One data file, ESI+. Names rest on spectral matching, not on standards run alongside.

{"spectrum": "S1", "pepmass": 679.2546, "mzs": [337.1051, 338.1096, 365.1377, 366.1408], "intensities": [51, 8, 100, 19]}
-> No confident match or formula. Eluted at 136 s.

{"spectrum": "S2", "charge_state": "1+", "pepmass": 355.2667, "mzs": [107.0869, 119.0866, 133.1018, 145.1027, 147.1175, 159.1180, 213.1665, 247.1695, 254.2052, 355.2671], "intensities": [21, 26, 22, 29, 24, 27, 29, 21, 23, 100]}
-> The ion is C24H35O2+. Possibly formed in the source. Estimated probability 1.00. Eluted at 312 s.
Assigned peaks: 107.0869 = C8H11+; 119.0866 = C9H11+; 133.1018 = C10H13+; 145.1027 = C11H13+; 147.1175 = C11H15+; 159.1180 = C12H15+; 213.1665 = C16H21+; 247.1695 = C16H23O2+; 355.2671 = C24H35O2+ precursor

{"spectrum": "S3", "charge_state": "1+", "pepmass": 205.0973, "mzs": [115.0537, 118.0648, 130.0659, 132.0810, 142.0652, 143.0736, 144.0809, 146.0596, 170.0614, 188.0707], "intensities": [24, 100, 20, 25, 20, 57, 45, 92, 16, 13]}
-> Tryptophan, C11H12N2O2, [M+H]+, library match (level 2). SMILES NC(Cc1c[nH]c2ccccc12)C(=O)O. Eluted at 53 s.
Assigned peaks: 115.0537 = C9H7+; 118.0648 = C8H8N+ (*c1c[nH]c2ccccc12); 130.0659 = C9H8N+ indolylmethyl (quinolinium); 132.0810 = C9H10N+ (*Cc1c[nH]c2ccccc12); 142.0652 = C10H8N+; 144.0809 = C10H10N+; 146.0596 = C9H8NO+; 170.0614 = C11H8NO+; 188.0707 = C11H10NO2+

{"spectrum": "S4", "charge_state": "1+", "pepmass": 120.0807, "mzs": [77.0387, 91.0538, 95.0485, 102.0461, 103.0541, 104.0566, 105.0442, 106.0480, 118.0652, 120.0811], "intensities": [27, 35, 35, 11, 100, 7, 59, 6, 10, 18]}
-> The ion is C8H10N+. Possibly formed in the source. Estimated probability 1.00. Eluted at 32 s.
Assigned peaks: 77.0387 = C6H5+; 91.0538 = C7H7+; 103.0541 = C8H7+; 120.0811 = C8H10N+ precursor

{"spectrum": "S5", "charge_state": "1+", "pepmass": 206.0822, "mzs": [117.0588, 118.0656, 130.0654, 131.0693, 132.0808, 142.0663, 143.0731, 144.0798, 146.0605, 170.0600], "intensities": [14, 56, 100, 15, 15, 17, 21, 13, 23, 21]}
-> Indolelactic acid, C11H11NO3, [M+H]+, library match (level 2). SMILES O=C(O)C(O)Cc1c[nH]c2ccccc12. Eluted at 183 s.
Assigned peaks: 118.0656 = C8H8N+ (*c1c[nH]c2ccccc12); 130.0654 = C9H8N+ indolylmethyl (quinolinium); 132.0808 = C9H10N+ (*Cc1c[nH]c2ccccc12); 142.0663 = C10H8N+; 144.0798 = C10H10N+; 146.0605 = C9H8NO+; 170.0600 = C11H8NO+

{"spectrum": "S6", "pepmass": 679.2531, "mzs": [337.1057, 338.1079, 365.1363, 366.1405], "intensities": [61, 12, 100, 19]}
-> No annotation. Eluted at 103 s.

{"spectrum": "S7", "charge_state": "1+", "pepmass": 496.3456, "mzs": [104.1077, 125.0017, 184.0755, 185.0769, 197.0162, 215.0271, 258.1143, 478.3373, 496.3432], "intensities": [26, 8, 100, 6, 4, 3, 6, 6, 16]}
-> The ion is C24H51NO7P+. Class: Glycerophospholipids. Estimated probability 0.99. Eluted at 391 s.
Assigned peaks: 104.1077 = C5H14NO+; 125.0017 = C2H6O4P+; 496.3432 = C24H51NO7P+ precursor

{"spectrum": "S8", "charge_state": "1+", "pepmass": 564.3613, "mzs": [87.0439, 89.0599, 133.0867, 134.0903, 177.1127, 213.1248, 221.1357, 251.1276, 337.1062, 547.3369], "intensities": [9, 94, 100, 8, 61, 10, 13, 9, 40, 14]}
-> [M+NH4]+ of C24H50O13. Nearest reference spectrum dodecaethylene glycol, OCCOCCOCCOCCOCCOCCOCCOCCOCCOCCOCCOCCO; the fit is partial, so an isomer is as likely. Eluted at 199 s.
Assigned peaks: 87.0439 = C4H7O2+; 89.0599 = C4H9O2+; 133.0867 = C6H13O3+; 177.1127 = C8H17O4+; 221.1357 = C17H17+; 547.3369 = C24H51O13+

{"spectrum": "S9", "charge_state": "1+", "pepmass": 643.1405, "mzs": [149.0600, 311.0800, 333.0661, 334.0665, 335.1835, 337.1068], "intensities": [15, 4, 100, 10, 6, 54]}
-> The ion is C24H28N8NaO8S2+. Estimated probability 0.98. Eluted at 234 s.

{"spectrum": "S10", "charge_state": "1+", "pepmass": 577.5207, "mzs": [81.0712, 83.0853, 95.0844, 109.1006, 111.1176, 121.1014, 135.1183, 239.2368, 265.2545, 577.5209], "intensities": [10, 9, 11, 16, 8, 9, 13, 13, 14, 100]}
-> The ion is C37H69O4+. Estimated probability 1.00. Eluted at 586 s.
Assigned peaks: 81.0712 = C6H9+; 83.0853 = C6H11+; 95.0844 = C7H11+; 109.1006 = C8H13+; 111.1176 = C8H15+; 121.1014 = C9H13+; 135.1183 = C10H15+; 239.2368 = C16H31O+; 265.2545 = C18H33O+; 577.5209 = C37H69O4+ precursor

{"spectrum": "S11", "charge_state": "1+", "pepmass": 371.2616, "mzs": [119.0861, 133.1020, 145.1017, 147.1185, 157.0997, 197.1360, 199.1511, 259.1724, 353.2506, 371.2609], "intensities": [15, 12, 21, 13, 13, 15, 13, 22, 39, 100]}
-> The ion is C24H35O3+. Possibly formed in the source. Estimated probability 0.99. Eluted at 310 s.
Assigned peaks: 119.0861 = C9H11+; 133.1020 = C10H13+; 145.1017 = C11H13+; 147.1185 = C11H15+; 259.1724 = C17H23O2+; 353.2506 = C24H33O2+; 371.2609 = C24H35O3+ precursor

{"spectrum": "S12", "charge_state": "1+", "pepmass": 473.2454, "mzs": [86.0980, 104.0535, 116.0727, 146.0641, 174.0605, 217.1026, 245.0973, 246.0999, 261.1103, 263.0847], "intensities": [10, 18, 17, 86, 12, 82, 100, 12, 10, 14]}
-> Likely formula C21H36N4O6S ([M+H]+, ion C21H37N4O6S+). Estimated probability 0.97. Eluted at 211 s.
Ranked candidates for C21H36N4O6S [M+H]+: CCC(C)C(NC(=O)C(C)NC(=O)C(CCSC)NC(C)=O)C(=O)N1CCCC1C(=O)O (in silico) 0.09; CSCCC(NC(C)=O)C(=O)NC(C)C(=O)NC(CC(C)C)C(=O)N1CCCC1C(=O)O (in silico) 0.05; none of these 0.86
Assigned peaks: 86.0980 = C5H12N+; 104.0535 = C4H10NS+; 116.0727 = C5H10NO2+; 146.0641 = C6H12NOS+; 174.0605 = C7H12NO2S+; 263.0847 = C8H15N4O4S+

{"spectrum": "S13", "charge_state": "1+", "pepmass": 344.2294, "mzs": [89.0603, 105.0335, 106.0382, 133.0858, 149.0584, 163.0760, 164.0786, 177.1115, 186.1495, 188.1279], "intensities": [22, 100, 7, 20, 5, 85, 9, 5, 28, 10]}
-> The ion is C14H34NO8+. Class: Organooxygen compounds. Estimated probability 0.99. Eluted at 159 s.
Assigned peaks: 89.0603 = C4H9O2+; 105.0335 = C7H5O+; 133.0858 = C6H13O3+; 163.0760 = C10H11O2+; 177.1115 = C8H17O4+; 186.1495 = C10H20NO2+; 188.1279 = C9H18NO3+

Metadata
Sample origin: Homo sapiens
Acquired on: maXis
Preparation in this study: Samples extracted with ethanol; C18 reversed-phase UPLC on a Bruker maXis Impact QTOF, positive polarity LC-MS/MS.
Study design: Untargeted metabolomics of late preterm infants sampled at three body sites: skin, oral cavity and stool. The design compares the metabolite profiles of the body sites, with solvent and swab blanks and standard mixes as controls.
Clinical group: healthy late preterm infant
Material: feces
Method: C18 RP-UPLC maXis Impact positive mode
Repository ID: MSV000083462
